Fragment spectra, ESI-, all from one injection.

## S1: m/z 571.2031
59.0125 25
71.0126 19
73.0281 14
96.9589 15
221.1176 24
265.0904 15
323.1497 100 C17H23O6-
365.1600 12
367.1758 49 C19H27O7-
527.2109 11
Annotation: Likely formula C26H36O14 ([M-H]-, ion C26H35O14-). (p = 0.94). CE 27.5.

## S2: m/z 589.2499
59.0125 36
71.0125 11
101.0231 9
195.1383 22
205.1227 10 C13H17O2-
241.1441 100 C13H21O4-
243.1598 15 C13H23O4-
265.1441 15 C15H21O4-
297.1188 20 C11H21O9-
589.2484 9 precursor
Annotation: The ion is C27H41O14-. (p = 0.94). CE 27.5.
Candidates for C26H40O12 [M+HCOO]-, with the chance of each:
6% Cinncassiol A 19-glucoside, CC1=C(C(C)COC2OC(CO)C(O)C(O)C2O)CC2(O)C3(C)CC(=O)OC4(C(O)C(C)CCC34O)C12O
4% CC1=C(C(C)COC2OC(CO)C(O)C(O)C2O)CC2(O)C3(C)CC(=O)OC4C(C)CCC3(O)C4(O)C12O
4% CC1=C(C(C)C)CC2(O)C1(O)C1OC(=O)CC2(COC2OC(CO)C(O)C(O)C2O)C2(O)CCC(C)C12O
86% not listed

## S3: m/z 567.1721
167.0340 27
209.0450 29 C10H9O5-
285.0769 21 C16H13O5-
289.1445 24 C17H21O4-
327.0873 100 C18H15O6-
357.0977 85 C19H17O7-
387.1086 28 C20H19O8-
447.1293 23 C22H23O10-
523.1647 25
567.1696 18 precursor
Annotation: Likely formula C26H32O14 ([M-H]-, ion C26H31O14-). (p = 0.94). CE 27.5.

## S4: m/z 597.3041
78.9577 69
96.9683 12
147.0808 8 C10H11O-
152.9948 95
223.0003 12
241.0112 25 C6H10O8P-
281.2484 73 C18H33O2-
282.2515 6
315.0486 15 C9H16O10P-
597.3049 100 precursor
Annotation: LPI 18:1, C27H51O12P, [M-H]-; lysophosphatidylinositol by its class-specific fragments. CE 27.5.

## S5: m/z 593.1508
70.0034 3
117.0335 3
297.0764 11 C17H13O5-
325.0720 4 C18H13O6-
353.0663 27 C19H13O7-
354.0693 3
383.0773 14 C20H15O8-
473.1081 13
503.1199 4 C24H23O12- loss of C3H6O3
593.1509 100 precursor
Annotation: Level 2: Vicenin 2 | C27H30O15 | [M-H]- | O=c1cc(-c2ccc(O)cc2)oc2c(C3OC(CO)C(O)C(O)C3O)c(O)c(C3OC(CO)C(O)C(O)C3O)c(O)c12. CE 27.5.

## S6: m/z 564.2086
59.0125 39
71.0124 13
106.0410 10
128.0342 11
229.1591 15 C16H21O-
273.1493 22 C17H21O3-
475.1966 14 C25H31O9- loss of C2H3NO3
502.2076 29 C26H32NO9- loss of CH2O3
520.2189 100 C26H34NO10- loss of CO2
521.2095 21
Annotation: Likely formula C27H35NO12 ([M-H]-, ion C27H34NO12-). (p = 0.96). CE 27.5.

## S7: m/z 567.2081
59.0125 51
71.0125 14
72.9918 81
135.0442 21
245.1542 10 C16H21O2-
257.1544 100 C17H21O2-
273.1498 25 C17H21O3-
301.1443 85 C18H21O4-
343.1549 16 C20H23O5-
523.2181 82 C26H35O11- loss of CO2
Annotation: The ion is C27H35O13-. (p = 0.99). CE 27.5.

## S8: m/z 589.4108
59.0125 6
73.0282 4
83.0490 43
101.0596 28
457.3321 5 C29H45O4-
471.3481 4
483.3477 6 C31H47O4-
531.3687 100 C32H51O6- loss of C3H6O
532.3724 17
589.4108 10 precursor
Annotation: Likely formula C35H58O7 ([M-H]-, ion C35H57O7-). (p = 0.99). CE 27.5.
Candidates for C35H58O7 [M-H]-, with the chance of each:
10% CC(C)CC(=O)OC1CCC2(C)C(CC(O)C3(C)C2CCC24CC23CCC4C2CC(C(O)C(C)(C)O)OC2O)C1(C)C
5% CC(C)CC(=O)OC1CCC2(C)C(CC(O)C3(C)C4=CCC(C5COC(C(C)(O)CO)C(O)C5)C4(C)CCC23)C1(C)C
85% not listed

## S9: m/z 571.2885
78.9577 56
96.9684 12
152.9949 62
241.0114 32 C6H10O8P-
255.2326 74 C16H31O2-
256.2357 6
315.0485 10 C9H16O10P-
391.2256 6 C19H36O6P-
571.2886 100 precursor
Annotation: lysophosphatidylinositol; LPI 16:0; C25H49O12P; [M-H]-. The spectrum gives chain length, not branching or attachment site. CE 27.5.

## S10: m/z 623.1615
243.0294 17 C13H7O5-
255.0293 11
271.0245 33
272.0310 6
299.0195 37
300.0270 38 C15H8O7-•
314.0429 35 C16H10O7-•
315.0507 100 C16H11O7-
316.0544 8
623.1613 77 precursor
Annotation: isorhamnetin-3-O-rutinoside, C28H32O16, [M-H]-, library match (level 2). SMILES COc1cc(-c2oc3cc(O)cc(O)c3c(=O)c2OC2OC(COC3OC(C)C(O)C(O)C3O)C(O)C(O)C2O)ccc1O Alternative with the same formula: COc1cc(-c2oc3cc(O)cc(O)c3c(=O)c2OCC2OC(OC3OC(C)C(O)C(O)C3O)C(O)C(O)C2O)ccc1O. CE 27.5.

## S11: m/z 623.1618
59.0125 13
269.0454 10 C15H9O5-
297.0402 30 C16H9O6-
312.0638 33 C17H12O6-•
340.0578 16
341.0657 15
383.0768 15 C20H15O8-
503.1192 100 C24H23O12-
504.1219 12
623.1599 53 precursor
Annotation: Likely formula C28H32O16 ([M-H]-, ion C28H31O16-). (p = 0.96). CE 27.5.
Candidates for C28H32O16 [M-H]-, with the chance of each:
14% 3,8-Di-C-glucopyranosyldiosmetin, COc1ccc(-c2oc3c(C4OC(CO)C(O)C(O)C4O)c(O)cc(O)c3c(=O)c2C2OC(CO)C(O)C(O)C2O)cc1O
10% COc1ccc(-c2cc(=O)c3c(O)c(C4OC(CO)C(O)C(O)C4O)c(O)c(C4OC(CO)C(O)C(O)C4O)c3o2)cc1O
9% 7-O-glucosylisoscoparin, COc1cc(-c2cc(=O)c3c(O)c(C4OC(CO)C(O)C(O)C4O)c(OC4OC(CO)C(O)C(O)C4O)cc3o2)ccc1O
6% COc1cc(-c2cc(=O)c3c(O)c(C4OC(CO)C(O)C(O)C4O)c(O)c(C4OC(CO)C(O)C(O)C4O)c3o2)ccc1O
61% not listed

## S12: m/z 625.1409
59.0125 19
151.0028 27
178.9977 29
217.0499 17
255.0296 26
271.0245 51
299.0194 77
316.0220 38 C15H8O8-•
317.0292 24
625.1404 100 precursor
Annotation: Likely formula C27H30O17 ([M-H]-, ion C27H29O17-). Likely class: Flavonoids. (p = 0.99). CE 27.5.

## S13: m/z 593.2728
78.9577 63
96.9684 12
152.9948 100
223.0006 9 C6H8O7P-
241.0115 24 C6H10O8P-
277.2171 49 C18H29O2-
278.2205 4
315.0483 16 C9H16O10P-
593.2729 71 precursor
Annotation: Lipid: LPI 18:3 (C27H47O12P, [M-H]-). Double-bond position and branching are not determined. CE 27.5.

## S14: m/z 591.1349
59.0125 10
227.0344 25 C13H7O4-
229.0502 10 C13H9O4-
255.0296 55
284.0325 93 C15H8O6-•
285.0400 100 C15H9O6-
447.0929 36 C21H19O11-
489.1037 51 C23H21O12-
529.1351 18 C26H25O12- loss of CH2O3
591.1326 9 precursor
Annotation: 6''-O-(3-Hydroxy-3-methylglutaroyl)astragalin, CC(O)(CC(=O)O)CC(=O)OCC1OC(Oc2c(-c3ccc(O)cc3)oc3cc(O)cc(O)c3c2=O)C(O)C(O)C1O or a close isomer (C27H28O15, [M-H]-). Likely class: Flavonoids. (p = 0.92). CE 27.5.
Candidates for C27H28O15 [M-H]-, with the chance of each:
23% 6''-O-(3-Hydroxy-3-methylglutaroyl)astragalin, CC(O)(CC(=O)O)CC(=O)OCC1OC(Oc2c(-c3ccc(O)cc3)oc3cc(O)cc(O)c3c2=O)C(O)C(O)C1O
77% not listed

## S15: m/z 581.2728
59.0125 8
61.9870 6
78.9577 73
96.9682 14
152.9948 99
223.0005 11
241.0114 26 C6H10O8P-
265.2172 69 C17H29O2-
315.0482 15 C9H16O10P-
581.2728 100 precursor
Annotation: [M-H]- of LPI 17:2, C26H47O12P (rule-based lipid annotation). CE 27.5.

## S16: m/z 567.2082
59.0125 14
83.0125 8
123.0440 5
179.0340 7
180.0420 10
277.1440 7 C16H21O4-
319.1547 26 C18H23O5-
361.1652 100 C20H25O6-
362.1689 9
391.1759 25 C21H27O7-
Annotation: Likely formula C27H36O13 ([M-H]-, ion C27H35O13-). Likely class: Organooxygen compounds. (p = 0.97). CE 27.5.

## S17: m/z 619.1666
59.0125 10
71.0125 4
117.0335 4
268.0376 22 C15H8O5-•
269.0453 100 C15H9O5-
270.0490 8
619.1653 47 precursor
Annotation: Likely formula C29H32O15 ([M-H]-, ion C29H31O15-). Likely class: Flavonoids. (p = 0.99). CE 27.5.
Candidates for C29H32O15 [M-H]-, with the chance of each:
7% Camellianin A, CC(=O)OCC1OC(Oc2cc(O)cc3oc(-c4ccc(O)cc4)cc(=O)c23)C(O)C(O)C1OC1OC(C)C(O)C(O)C1O
3% CC(=O)OCC1OC(Oc2cc(O)c3c(=O)cc(-c4ccc(O)cc4)oc3c2)C(OC2OC(C)C(O)C(O)C2O)C(O)C1O (in silico)
90% not listed

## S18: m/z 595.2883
78.9577 69
96.9683 14
152.9948 100
223.0004 10
241.0112 21 C6H10O8P-
275.0621 4
279.2326 62 C18H31O2-
280.2359 6
315.0485 18 C9H16O10P-
595.2886 84 precursor
Annotation: [M-H]- of LPI 18:2, C27H49O12P (rule-based lipid annotation). CE 27.5.

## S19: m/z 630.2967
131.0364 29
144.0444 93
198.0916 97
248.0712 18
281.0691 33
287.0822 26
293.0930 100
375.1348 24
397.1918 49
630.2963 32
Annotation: Formula only (level 4): C32H38FN9O4, [M-H]-. CE 27.5.

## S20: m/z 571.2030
59.0125 17
71.0125 14
73.0282 12
96.9589 16
151.0754 12
221.1178 39 C13H17O3-
323.1497 100 C17H23O6-
365.1609 11 C19H25O7-
367.1758 63 C19H27O7-
527.2122 13
Annotation: Likely formula C26H36O14 ([M-H]-, ion C26H35O14-). (p = 0.94). CE 27.5.

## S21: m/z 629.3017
131.0365 18
144.0446 67
198.0916 70
231.1019 39 C7H12FN6O2-
287.0827 18 C18H11N2O2-
292.0981 100 C18H14NO3-
293.0979 11
374.1398 14
397.1916 37
629.3005 30 precursor
Annotation: Formula only (level 4): C33H39FN8O4, [M-H]-. CE 27.5.

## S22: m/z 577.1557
268.0375 24 C15H8O5-•
269.0452 100 C15H9O5-
270.0487 8
577.1555 58 precursor
Annotation: C27H30O14, seen as [M-H]-. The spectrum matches Rhoifolin, c1c(-c2ccc(O)cc2)oc2cc(OC3OC(CO)C(O)C(O)C3OC3OC(C)C(O)C(O)C3O)cc(O)c2c1=O (MSI level 2). The spectrum does not separate it from CC1OC(Oc2ccc(-c3cc(=O)c4c(O)cc(OC5OC(CO)C(O)C(O)C5O)cc4o3)cc2)C(O)C(O)C1O. Belongs to Phenylpropanoids and polyketides > Flavonoids. CE 27.5.

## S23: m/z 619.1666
59.0125 7
117.0335 4
268.0375 22 C15H8O5-•
269.0453 100 C15H9O5-
270.0489 8
619.1652 45 precursor
Annotation: Likely formula C29H32O15 ([M-H]-, ion C29H31O15-). Likely class: Flavonoids. (p = 0.99). CE 27.5.
Candidates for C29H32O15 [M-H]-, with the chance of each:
7% Camellianin A, CC(=O)OCC1OC(Oc2cc(O)cc3oc(-c4ccc(O)cc4)cc(=O)c23)C(O)C(O)C1OC1OC(C)C(O)C(O)C1O
3% CC(=O)OCC1OC(Oc2cc(O)c3c(=O)cc(-c4ccc(O)cc4)oc3c2)C(OC2OC(C)C(O)C(O)C2O)C(O)C1O (in silico)
90% not listed

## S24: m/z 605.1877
59.0125 59
61.9870 7
117.0334 20
231.0659 6 C13H11O4-
268.0374 6
269.0453 5 C15H9O5-
295.0251 8
351.0869 18 C20H15O6-
383.1134 100 C21H19O7-
384.1171 11
Annotation: The ion is C29H33O14-. (p = 0.96). CE 27.5.

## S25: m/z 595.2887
78.9577 65
96.9683 15
152.9948 62
241.0114 30 C6H10O8P-
279.2328 60 C18H31O2-
280.2358 5
315.0483 9 C9H16O10P-
415.2250 7 C21H36O6P-
433.2356 2
595.2886 100 precursor
Annotation: LPI 18:2, C27H49O12P, [M-H]-; lysophosphatidylinositol by its class-specific fragments. Double-bond position and branching are not determined. CE 27.5.

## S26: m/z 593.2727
59.0124 2
78.9577 76
96.9683 16
152.9948 74
241.0114 33 C6H10O8P-
277.2170 54 C18H29O2-
278.2200 5
315.0484 11 C9H16O10P-
413.2096 6 C21H34O6P-
593.2727 100 precursor
Annotation: Fragments are those of a lysophosphatidylinositol. Mass fits LPI 18:3, C27H47O12P, as [M-H]-. The chain is known only by its carbons and double bonds. CE 27.5.

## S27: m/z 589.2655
59.0125 45
69.0334 7
87.0440 11
97.0282 9
425.2333 100 C26H33O5-
426.2362 17
469.2229 94 C27H33O7-
470.2263 15
529.2441 67 C29H37O9- loss of C2H4O2
530.2476 15
Annotation: The ion is C31H41O11-. (p = 0.99). CE 27.5.

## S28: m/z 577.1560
268.0374 24 C15H8O5-•
269.0451 100 C15H9O5-
270.0486 7
577.1553 43 precursor
Annotation: Level 2: Rhoifolin | C27H30O14 | [M-H]- | CC1OC(OC2C(Oc3cc(O)c4c(=O)cc(-c5ccc(O)cc5)oc4c3)OC(CO)C(O)C2O)C(O)C(O)C1O The isomer CC1OC(Oc2ccc(-c3cc(=O)c4c(O)cc(OC5OC(CO)C(O)C(O)C5O)cc4o3)cc2)C(O)C(O)C1O fits about as well. CE 27.5.

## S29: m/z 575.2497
59.0125 49
69.0332 14
72.9918 27
309.2223 38 C22H29O-
411.2174 100 C25H31O5-
412.2206 11
455.2073 76 C26H31O7-
456.2092 10
515.2278 64 C28H35O9- loss of C2H4O2
516.2320 9
Annotation: The ion is C30H39O11-. (p = 0.95). CE 27.5.

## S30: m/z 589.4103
59.0124 6
73.0281 5
83.0489 45
101.0595 27
457.3314 5
471.3471 4
483.3478 6 C31H47O4-
531.3684 100 C32H51O6- loss of C3H6O
532.3719 19
589.4103 11 precursor
Annotation: Likely formula C35H58O7 ([M-H]-, ion C35H57O7-). (p = 0.99). CE 27.5.
Candidates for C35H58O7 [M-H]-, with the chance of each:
10% CC(C)CC(=O)OC1CCC2(C)C(CC(O)C3(C)C2CCC24CC23CCC4C2CC(C(O)C(C)(C)O)OC2O)C1(C)C
5% CC(C)CC(=O)OC1CCC2(C)C(CC(O)C3(C)C4=CCC(C5COC(C(C)(O)CO)C(O)C5)C4(C)CCC23)C1(C)C
85% not listed

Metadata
Organism listed for the study: Citrus trifoliata
MS platform: Q Exactive
Dataset: Reference metabolome of Citrus trifoliata, several tissues, redundant spectra removed
